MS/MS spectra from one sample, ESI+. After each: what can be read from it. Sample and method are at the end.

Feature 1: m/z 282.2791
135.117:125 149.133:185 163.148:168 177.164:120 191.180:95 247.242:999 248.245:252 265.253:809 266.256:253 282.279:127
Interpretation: The ion is C18H36NO+. tR 537 s.
Peak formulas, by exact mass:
- m/z 135.117 C10H15+
- m/z 149.133 C11H17+
- m/z 247.242 C18H31+
- m/z 265.253 C18H33O+
- m/z 282.279 C18H36NO+ (precursor)

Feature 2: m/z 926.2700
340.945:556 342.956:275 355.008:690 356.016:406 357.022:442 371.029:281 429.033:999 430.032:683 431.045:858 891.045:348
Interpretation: Unknown. tR 584 s.

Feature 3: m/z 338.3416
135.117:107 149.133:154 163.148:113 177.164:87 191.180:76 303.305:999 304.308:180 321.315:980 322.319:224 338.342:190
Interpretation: The ion is C22H44NO+. tR 598 s.
Peak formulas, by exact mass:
- m/z 135.117 C10H15+
- m/z 149.133 C11H17+
- m/z 163.148 C12H19+
- m/z 177.164 C13H21+
- m/z 303.305 C22H39+
- m/z 321.315 C22H41O+
- m/z 338.342 C22H44NO+ (precursor)

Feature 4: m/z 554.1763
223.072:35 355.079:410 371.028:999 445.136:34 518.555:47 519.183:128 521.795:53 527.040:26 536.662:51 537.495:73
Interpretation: No confident match or formula. tR 544 s.

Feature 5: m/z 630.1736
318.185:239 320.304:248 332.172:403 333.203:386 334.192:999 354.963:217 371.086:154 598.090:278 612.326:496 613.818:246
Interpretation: Unknown. tR 532 s.

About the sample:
Organism: Cyanobacteria
Mass spectrometer: LTQ Orbitrap Elite
Preparation in this study: LTQ Orbitrap Elite, high-resolution Orbitrap readout; targeted and DDA MS2 and MS3 with HCD and CID fragmentation.
Method: MS2 CID and HCD
Material: toronamide
Run type: standard
Study: Toronamide high-resolution MS2 and MS3
Tags: Toronamide, MS3, Fragmentation Trees
MassIVE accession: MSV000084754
